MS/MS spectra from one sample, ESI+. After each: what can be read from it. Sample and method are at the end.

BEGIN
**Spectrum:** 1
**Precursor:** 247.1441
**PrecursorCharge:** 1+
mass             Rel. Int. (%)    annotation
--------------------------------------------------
118.0656         100              C8H8N+
146.0600         50               C9H8NO+
91.0549          46               C7H7+
115.0549         28               C9H7+
60.0816          28               C3H10N+ protonated trimethylamine
143.0733         24               C10H9N+•
224.9275         19
188.0714         17               C11H10NO2+ loss of C3H9N
186.9481         16
144.0807         14               C10H10N+
142.0653         6                C10H8N+
117.0577         6
117.0700         6
196.9332         5
79.0545          5
56.9653          4
214.9426         4
97.0079          3
119.0687         3
84.0812          3
150.0684         3
53.0392          3
177.9483         3
93.0705          3
55.0548          2
103.0547         2
145.9294         2
END
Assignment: [M+H]+ of Hypaphorine (C14H18N2O2); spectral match. C[N+](C)(C)C(Cc1c[nH]c2ccccc12)C(=O)[O-]. Retention 7.1 min.

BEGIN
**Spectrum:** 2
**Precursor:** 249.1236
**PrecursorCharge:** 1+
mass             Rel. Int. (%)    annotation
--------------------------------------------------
231.1128         100              C13H15N2O2+ loss of H2O
203.1181         75               C12H15N2O+ loss of CH2O2
135.0920         33               C8H11N2+
151.0629         29               C8H9NO2+•
91.0545          19               C7H7+
131.9744         18
148.0998         16               C9H12N2+•
72.9376          14
249.1235         9                precursor
56.9428          8
69.0340          8                C4H5O+
67.0547          8                C5H7+
175.0873         8                C10H11N2O+ loss of C3H6O2
90.9482          7
147.0918         7                C9H11N2+
113.9637         7
93.0701          6                C7H9+
163.0876         6                C9H11N2O+ loss of C4H6O2
81.0702          6                C6H9+
175.1233         6                C11H15N2+ loss of C2H2O3
105.0701         5                C8H9+
59.0498          5                C3H7O+
79.0544          5                C6H7+
146.0955         5
88.9182          4
117.0701         4
55.0550          4
108.9588         3
END
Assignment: Likely formula C13H16N2O3 ([M+H]+, ion C13H17N2O3+). Confidence 0.84. Retention 4.7 min.

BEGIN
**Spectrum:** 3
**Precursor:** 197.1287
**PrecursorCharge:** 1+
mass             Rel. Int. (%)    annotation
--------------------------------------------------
179.1181         100              C10H15N2O+ loss of H2O
72.9379          46
98.0607          41               C5H8NO+ loss of C5H9NO
70.0659          35               C4H8N+
174.9856         32
67.0551          26               C5H7+
95.0497          23               C6H7O+
131.9745         21
81.0702          20               C6H9+
86.0603          18               C4H8NO+
90.9480          17
69.0702          17               C5H9+
53.9395          15
95.0857          15               C7H11+
91.0545          13               C7H7+
55.0548          11               C4H7+
109.1014         7                C8H13+ loss of C2H4N2O2
93.0701          7                C7H9+
70.9422          7
79.0547          6                C6H7+
69.0339          6                C4H5O+
123.0918         6                C7H11N2+ loss of C3H6O2
71.0495          4                C4H7O+
113.9641         4
57.0704          4                C4H9+
73.9380          4
99.0630          4
53.0391          4
END
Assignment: Composition C10H17N2O2+; not identified further. Confidence 0.98. Retention 6.5 min.
Candidates for C10H18N2O3 [M+H-H2O]+, with the chance of each: Dethiobiotin, CC1NC(=O)NC1CCCCCC(=O)O 0.26; none of these 0.74

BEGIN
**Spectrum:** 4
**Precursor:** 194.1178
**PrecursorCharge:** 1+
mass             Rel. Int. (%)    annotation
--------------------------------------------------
107.0497         100              C7H7O+ loss of C4H9NO
135.0444         81               C8H7O2+ loss of C3H9N
109.9592         37
194.1181         24               precursor
79.0549          24               C6H7+
95.0497          22               C6H7O+ loss of C5H9NO
58.0660          21               C3H8N+
70.9421          16
91.0545          15               C7H7+
67.0545          12               C5H7+
108.9615         12
67.9247          11
53.0392          10               C4H5+
163.0388         6
129.9790         6
93.0704          5                C7H9+
71.9524          5
88.9528          5
105.0698         5                C8H9+ loss of C3H7NO2
136.0479         4
92.0262          4
107.0857         4                C8H11+ loss of C3H5NO2
171.9594         4
171.0277         4
152.0616         4
65.0388          4
107.9603         4
55.0548          4
END
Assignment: Likely formula C11H15NO2 ([M+H]+, ion C11H16NO2+). Confidence 0.90. Retention 6.8 min.

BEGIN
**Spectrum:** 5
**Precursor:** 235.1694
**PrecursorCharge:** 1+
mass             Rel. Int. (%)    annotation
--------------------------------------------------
91.0548          100              C7H7+
147.0444         63
57.0703          53               C4H9+
119.0495         51               C8H7O+
235.1694         28               precursor
72.9375          15
95.0857          13               C7H11+
55.0548          13               C4H7+
179.1064         13               C11H15O2+ loss of C4H8
95.0493          11               C6H7O+
67.0546          10               C5H7+
188.9241         9
65.0391          9                C5H5+
93.0702          9                C7H9+
81.0703          8                C6H9+
131.9751         7
119.0855         7                C9H11+
79.0543          7                C6H7+
72.0811          7
53.0393          6                C4H5+
END
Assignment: Likely formula C15H22O2 ([M+H]+, ion C15H23O2+). Confidence 0.91. Retention 6.2 min.
Candidates for C15H22O2 [M+H]+, with the chance of each: 3,5-Ditert-butyl-4-hydroxybenzaldehyde, CC(C)(C)c1cc(C=O)cc(C(C)(C)C)c1O 0.31; 3,5-Di-tert-butylsalicylaldehyde, CC(C)(C)c1cc(C=O)c(O)c(C(C)(C)C)c1 0.05; 4,7-ditert-butyl-1,3-benzodioxole, CC(C)(C)c1ccc(C(C)(C)C)c2c1OCO2 0.03; none of these 0.61

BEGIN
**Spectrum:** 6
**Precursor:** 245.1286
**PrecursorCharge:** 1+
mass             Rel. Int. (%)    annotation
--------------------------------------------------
130.0654         100              C9H8N+
70.0659          21               C4H8N+
103.0548         17               C8H7+
85.0292          12               C4H5O2+
116.0710         10               C5H10NO2+
95.0495          6                C6H7O+
131.0689         6
72.0811          3
57.0704          2
53.0392          2
END
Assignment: Likely formula C14H16N2O2 ([M+H]+, ion C14H17N2O2+). Likely class: Indoles and derivatives. Confidence 0.97. Retention 8.1 min.
Candidates for C14H16N2O2 [M+H]+, with the chance of each: 4-[1H-indol-3-ylmethyl(methyl)amino]but-2-enoic acid, CN(CC=CC(=O)O)Cc1c[nH]c2ccccc12 0.09; 1-(1H-indol-3-ylmethyl)pyrrolidine-2-carboxylic acid, O=C(O)C1CCCN1Cc1c[nH]c2ccccc12 0.05; none of these 0.86

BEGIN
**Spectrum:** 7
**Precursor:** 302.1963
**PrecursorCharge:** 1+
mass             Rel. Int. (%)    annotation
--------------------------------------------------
158.1179         100              C8H16NO2+
122.0968         44               C8H12N+
302.1960         40               precursor
140.1069         35               C8H14NO+
96.0810          23               C6H10N+
55.0548          16               C4H7+
86.0604          7                C4H8NO+
82.0652          7                C5H8N+
98.0604          7                C5H8NO+
258.1692         6
94.0654          4                C6H8N+
112.0755         4                C6H10NO+
270.8906         4
105.0700         4                C8H9+
81.0704          4
159.1217         4
79.0543          4
67.0982          3
58.0652          3
END
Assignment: Likely formula C15H27NO5 ([M+H]+, ion C15H28NO5+). Confidence 0.98. Retention 6.3 min.
Candidates for C15H27NO5 [M+H]+, with the chance of each: Megalanthonine, CC(C)C(O)(C(=O)OCC1CCN2CCC(O)C12)C(C)O 0.34; Trachelanthine, CC(C)C(O)(C(=O)OCC1CC[N+]2([O-])CCCC12)C(C)O 0.22; CC(C)C(O)(C(=O)OC1CCN2CCC(CO)C12)C(C)O 0.03; CC(C)C(O)(CO)CC(=O)OCC1CCN2CCC(O)C12 0.03; none of these 0.38

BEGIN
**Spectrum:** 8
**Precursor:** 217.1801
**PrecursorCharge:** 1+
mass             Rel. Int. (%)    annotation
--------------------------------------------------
69.0707          100              C5H9+
55.0551          71               C4H7+
97.0078          35
57.0705          12               C4H9+
53.0028          12               C3HO+
55.9350          12
83.0495          12               C5H7O+
138.0339         11
111.1169         9                C8H15+
166.0289         9
155.0706         7
91.0544          7                C7H7+
71.0858          6                C5H11+
154.1225         6
92.9004          6
184.2364         6
67.0546          6                C5H7+
59.0496          5                C3H7O+
111.0447         5
146.0482         5
89.0599          5
END
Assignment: Likely formula C12H24O3 ([M+H]+, ion C12H25O3+). Confidence 0.94. Retention 6.0 min.
Candidates for C12H24O3 [M+H]+, with the chance of each: CC(C)C(=O)OCC(C)(C)C(O)C(C)C 0.07; (1-hydroxy-2,2,4-trimethylpentan-3-yl) 2-methylpropanoate, CC(C)C(=O)OC(C(C)C)C(C)(C)CO 0.04; none of these 0.89

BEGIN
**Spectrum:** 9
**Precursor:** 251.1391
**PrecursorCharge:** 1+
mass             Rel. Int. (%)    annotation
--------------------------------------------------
103.0548         100              C8H7+
120.0812         96               C8H10N+
188.1076         59               C12H14NO+ loss of CH5NO2
79.0550          50               C6H7+
97.0084          37
128.0501         29               C9H6N+
146.0602         27               C9H8NO+
86.0601          22               C4H8NO+
56.9652          19
69.0338          19               C4H5O+
91.0544          19               C7H7+
93.0700          18               C7H9+
131.0496         17               C9H7O+
81.0702          17               C6H9+
95.0495          17               C6H7O+
107.0496         15               C7H7O+
234.1127         15               C13H16NO3+ loss of NH3
67.0547          9                C5H7+
170.0974         9                C12H12N+ loss of CH7NO3
95.0859          7                C7H11+
53.0392          7                C4H5+
78.9974          7
148.0187         7
55.0548          6                C4H7+
105.0699         6                C8H9+
59.0498          5                C3H7O+
204.9697         4
117.0703         4
END
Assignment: Likely formula C13H18N2O3 ([M+H]+, ion C13H19N2O3+). Confidence 0.87. Retention 7.1 min.
Candidates, with the chance of each: 2-(4-aminobutanoylamino)-3-phenylpropanoic acid, NCCCC(=O)NC(Cc1ccccc1)C(=O)O as [M+H]+ (in silico) 0.22; 2-(but-3-enoylamino)-3-phenylpropanoic acid, C=CCC(=O)NC(Cc1ccccc1)C(=O)O as [M+NH4]+ 0.05; none of these 0.73

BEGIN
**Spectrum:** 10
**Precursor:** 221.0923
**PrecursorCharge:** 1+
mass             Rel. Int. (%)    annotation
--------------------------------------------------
130.0654         100              C9H8N+ loss of C2H5NO3
132.0447         68               C8H6NO+ loss of C3H7NO2
158.0599         54               C10H8NO+ loss of CH5NO2
175.0872         30               C10H11N2O+ loss of CH2O2
157.0760         19               C10H9N2+ loss of CH2O2 + H2O
91.0544          14               C7H7+
104.0496         11               C7H6N+
103.0547         10               C8H7+
57.0704          6                C4H9+
81.0702          5                C6H9+
79.0546          5                C6H7+
97.0081          5
119.0855         5                C9H11+
67.0547          5                C5H7+
55.0549          5                C4H7+
95.0494          4                C6H7O+
70.9421          4
53.0393          4                C4H5+
151.0179         4
128.0497         4
105.0700         4
95.0860          4
129.9792         4
93.0703          4
94.0656          4
131.0686         3
133.1013         3
107.0862         3
END
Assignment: Likely formula C11H12N2O3 ([M+H]+, ion C11H13N2O3+). Confidence 0.95. Retention 5.3 min.
Candidates for C11H12N2O3 [M+H]+, with the chance of each: Oxindolylalanine, NC(CC1C(=O)Nc2ccccc21)C(=O)O 0.47; O=C(O)C1CC2c3ccccc3NOC2N1 0.07; O=C(O)C1CC2(O)c3ccccc3NC2N1 0.04; O=C(O)C1NC2Nc3ccccc3C2C1O 0.04; none of these 0.38

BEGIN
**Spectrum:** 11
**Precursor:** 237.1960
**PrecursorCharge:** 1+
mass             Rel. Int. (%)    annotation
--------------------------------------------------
125.0713         100              C6H9N2O+
80.0501          61               C5H6N+
108.0449         52               C6H6NO+
107.0608         36               C6H7N2+
70.0659          27               C4H8N+
79.0544          14               C6H7+
91.0545          11               C7H7+
120.0237         10
67.0548          9                C5H7+
97.0078          6
57.0704          6                C4H9+
237.1966         6                precursor
93.0702          6                C7H9+
105.0701         5                C8H9+
84.0811          5                C5H10N+
53.0390          5                C4H5+
124.0633         5
55.0548          5                C4H7+
81.0702          5                C6H9+
69.0702          5                C5H9+
56.9653          4
95.0496          4
95.0857          3
94.0731          3
126.0754         3
120.0810         3
121.1018         3
195.0294         3
END
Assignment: Likely formula C14H24N2O ([M+H]+, ion C14H25N2O+). Confidence 0.99. Retention 5.1 min.

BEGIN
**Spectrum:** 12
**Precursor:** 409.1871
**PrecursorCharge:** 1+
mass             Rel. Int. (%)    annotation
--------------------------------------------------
118.0656         100              C8H8N+
146.0602         74               C9H8NO+
188.0708         62               C11H10NO2+
91.0549          32               C7H7+
115.0546         28               C9H7+
117.0578         23               C8H7N+•
144.0813         22               C10H10N+
143.0734         21               C10H9N+•
132.0812         16               C9H10N+
119.0690         14
189.0743         14
142.0656         11               C10H8N+
147.0639         11
130.0653         10               C9H8N+
117.0702         7                C9H9+
170.0605         7                C11H8NO+
159.0915         6                C10H11N2+
92.0578          3
145.0845         3
65.0389          3
171.0633         3
74.0239          2
133.0837         2
END
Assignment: Composition C22H25N4O4+; not identified further. Confidence 0.94. Retention 5.2 min.
Candidates for C11H12N2O2 [2M+H]+, with the chance of each: Tryptophan, NC(Cc1c[nH]c2ccccc12)C(=O)O 0.30; none of these 0.70

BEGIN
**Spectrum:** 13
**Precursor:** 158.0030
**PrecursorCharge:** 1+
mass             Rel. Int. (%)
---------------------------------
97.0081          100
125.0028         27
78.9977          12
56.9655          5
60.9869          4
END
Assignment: Unassigned. Retention 8.1 min.

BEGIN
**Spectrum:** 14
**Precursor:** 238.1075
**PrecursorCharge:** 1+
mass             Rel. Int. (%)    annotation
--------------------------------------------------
132.0810         100              C9H10N+
120.0811         96               C8H10N+
105.0704         76               C8H9+
103.0546         49               C8H7+
117.0577         48               C8H7N+•
192.1021         43               C11H14NO2+ loss of CH2O2
91.0547          42               C7H7+
130.0654         37               C9H8N+
79.0550          32               C6H7+
121.0845         21
93.0699          16               C7H9+
166.0866         16               C9H12NO2+ loss of C3H4O2
70.0654          15               C4H8N+
115.0544         14               C9H7+
81.0699          12               C6H9+
119.0732         7
108.0447         6                C6H6NO+
119.0857         6                C9H11+
53.0391          6                C4H5+
193.1049         6
133.0845         6
95.0495          5                C6H7O+
67.0546          5                C5H7+
95.0861          4                C7H11+
57.0705          4                C4H9+
109.1014         4
135.0810         4
104.0579         3
END
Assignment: Likely formula C12H15NO4 ([M+H]+, ion C12H16NO4+). Confidence 0.96. Retention 5.3 min.
Candidates for C12H15NO4 [M+H]+, with the chance of each: 2-[(2-methoxyacetyl)amino]-3-phenylpropanoic acid, COCC(=O)NC(Cc1ccccc1)C(=O)O 0.06; N-lactoyl-phenylalanine, CC(O)C(=O)NC(Cc1ccccc1)C(=O)O 0.06; none of these 0.88

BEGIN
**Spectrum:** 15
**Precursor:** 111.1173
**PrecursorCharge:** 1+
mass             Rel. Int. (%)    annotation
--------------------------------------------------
69.0707          100              C5H9+ loss of C3H6
55.0551          87               C4H7+ loss of C4H8
87.0043          38
53.0027          28
67.0546          13               C5H7+ loss of C3H8
72.9374          12
55.0184          12
93.0704          11
56.9653          9
90.9480          9
91.0546          7
57.0706          5                C4H9+ loss of C4H6
END
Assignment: Composition C8H15+; not identified further. Confidence 0.98. Retention 5.8 min.
Candidates for C8H16O [M+H-H2O]+, with the chance of each: Octanal, CCCCCCCC=O 0.07; 2-Octanone, CCCCCCC(C)=O 0.05; 1-Octen-3-ol, C=CC(O)CCCCC 0.04; none of these 0.84

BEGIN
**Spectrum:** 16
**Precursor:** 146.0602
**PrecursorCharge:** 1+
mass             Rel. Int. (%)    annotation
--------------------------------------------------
146.0602         100              precursor
91.0549          20               C7H7+ loss of C2HNO
97.0081          11
118.0652         10               C8H8N+ loss of CO
104.0497         7                C7H6N+ loss of C2H2O
55.0546          7
95.0495          7
128.0499         6                C9H6N+ loss of H2O
86.0603          3
117.0573         3                C8H7N+•
62.9296          3
86.0966          2
57.0340          2                C3H5O+ loss of C6H3N
53.0392          2                C4H5+ loss of C5H3NO
78.9974          2
100.1121         2
64.9278          2
122.0195         2
123.9649         2
67.0546          2
84.0802          1
66.0402          1
END
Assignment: Composition C9H8NO+; not identified further. Possibly formed in the source. Confidence 1.00. Retention 5.8 min.

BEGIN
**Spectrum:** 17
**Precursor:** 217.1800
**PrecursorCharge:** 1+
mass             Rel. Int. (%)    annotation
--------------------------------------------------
69.0706          100              C5H9+
55.0551          48               C4H7+
97.0081          39
138.0345         26
111.1171         21               C8H15+
53.0028          11               C3HO+
166.0297         11
83.0494          10               C5H7O+
55.9348          10
57.0704          10               C4H9+
72.9374          8
91.0547          7                C7H7+
146.9615         7
56.9654          7
67.0548          6                C5H7+
194.9837         6
105.0702         5                C8H9+
110.0682         4
66.9507          4
90.9766          4
73.0652          4                C4H9O+
END
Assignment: Likely formula C12H24O3 ([M+H]+, ion C12H25O3+). Confidence 0.94. Retention 6.7 min.
Candidates for C12H24O3 [M+H]+, with the chance of each: CC(C)C(=O)OCC(C)(C)C(O)C(C)C 0.07; (1-hydroxy-2,2,4-trimethylpentan-3-yl) 2-methylpropanoate, CC(C)C(=O)OC(C(C)C)C(C)(C)CO 0.04; none of these 0.89

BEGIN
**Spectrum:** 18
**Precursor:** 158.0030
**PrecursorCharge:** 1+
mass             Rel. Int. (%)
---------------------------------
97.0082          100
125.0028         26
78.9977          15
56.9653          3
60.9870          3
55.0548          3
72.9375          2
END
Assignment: No confident match or formula. Retention 6.4 min.

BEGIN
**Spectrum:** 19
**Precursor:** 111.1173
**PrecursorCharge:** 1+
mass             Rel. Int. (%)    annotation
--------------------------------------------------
69.0707          100              C5H9+ loss of C3H6
55.0551          74               C4H7+ loss of C4H8
72.9379          42
53.0027          29
87.0041          22
55.0185          12
90.9480          12
91.0543          11
108.9586         10
53.0391          10               C4H5+ loss of C4H10
56.9654          9
93.0701          9
95.0496          7
67.0547          6                C5H7+ loss of C3H8
99.9485          6
79.0549          5
69.0342          5
81.0704          5                C6H9+ loss of C2H6
73.9379          4
53.0049          4
END
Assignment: Composition C8H15+; not identified further. Confidence 0.98. Retention 7.3 min.
Candidates for C8H16O [M+H-H2O]+, with the chance of each: Octanal, CCCCCCCC=O 0.14; 2-Octanone, CCCCCCC(C)=O 0.05; 1-Octen-3-ol, C=CC(O)CCCCC 0.04; none of these 0.77

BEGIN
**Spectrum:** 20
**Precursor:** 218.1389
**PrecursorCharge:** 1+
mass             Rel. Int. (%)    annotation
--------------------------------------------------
69.0707          100              C5H9+
154.1226         69               C9H16NO+ loss of CH2O2 + H2O
56.0504          56               C3H6N+
55.0551          46               C4H7+
67.0545          39               C5H7+
109.1015         28               C8H13+
91.0548          24               C7H7+
55.9350          23
97.0080          15
172.1330         15               C9H18NO2+ loss of CH2O2
95.0860          14               C7H11+
129.0699         12               C10H9+ loss of H11NO4
53.0027          11               C3HO+
65.0389          11               C5H5+
56.9654          10
57.0704          9                C4H9+
111.1175         9                C8H15+
119.0865         9                C9H11+ loss of CH9NO4
105.0700         8                C8H9+
79.0545          8                C6H7+
146.9612         8
81.0703          8                C6H9+
176.9753         7
65.0701          7
95.0495          7                C6H7O+
59.0498          6                C3H7O+
72.9375          6
55.0183          5                C3H3O+
END
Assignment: Composition C10H20NO4+; not identified further. Likely class: Carboxylic acids and derivatives. Confidence 1.00. Retention 6.2 min.

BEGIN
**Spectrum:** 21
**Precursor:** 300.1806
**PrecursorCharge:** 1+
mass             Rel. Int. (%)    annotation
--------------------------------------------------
138.0915         100              C8H12NO+
94.0656          72               C6H8N+
120.0810         62               C8H10N+
156.1020         47               C8H14NO2+
80.0502          40               C5H6N+
82.0654          28               C5H8N+
108.0811         26               C7H10N+
300.1814         23               precursor
96.0809          21               C6H10N+
67.0420          20
67.0545          18               C5H7+
95.0733          11
65.0390          8                C5H5+
81.0703          8                C6H9+
110.0603         7                C6H8NO+
79.0547          6                C6H7+
91.0540          6                C7H7+
55.0548          6                C4H7+
139.0988         6
53.0391          5                C4H5+
95.0857          5                C7H11+
86.0605          5                C4H8NO+
56.9654          5
53.0028          4
END
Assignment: Composition C15H26NO5+; not identified further. Confidence 1.00. Retention 5.5 min.

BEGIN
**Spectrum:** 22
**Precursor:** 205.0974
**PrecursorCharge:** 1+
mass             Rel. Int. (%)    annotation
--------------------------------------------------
118.0656         100              C8H8N+ loss of C3H5NO2
146.0601         64               C9H8NO+ loss of C2H5NO
91.0548          46               C7H7+
115.0546         43               C9H7+ loss of C2H6N2O2
117.0577         29               C8H7N+•
143.0733         27               C10H9N+•
144.0813         18               C10H10N+ loss of CH3NO2
188.0707         18               C11H10NO2+ loss of NH3
119.0688         16
132.0810         15               C9H10N+ loss of C2H3NO2
130.0653         14               C9H8N+ indolylmethyl (quinolinium)
142.0653         14               C10H8N+ loss of CH5NO2
147.0636         11
92.0582          7
170.0601         7                C11H8NO+ loss of H2O + NH3
117.0702         7                C9H9+ loss of C2H4N2O2
159.0918         6                C10H11N2+ tryptophan immonium
116.0581         6
189.0741         4
74.0244          3
145.0846         3
65.0393          3
103.0547         3
133.0846         3
105.0703         2
89.0392          2
160.0757         2
END
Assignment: Putatively Tryptophan (C11H12N2O2, [M+H]+): NC(Cc1c[nH]c2ccccc12)C(=O)O. Retention 5.4 min.

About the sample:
Acquired on: Thermo-Fisher Q-Orbitrap MS/MS
Preparation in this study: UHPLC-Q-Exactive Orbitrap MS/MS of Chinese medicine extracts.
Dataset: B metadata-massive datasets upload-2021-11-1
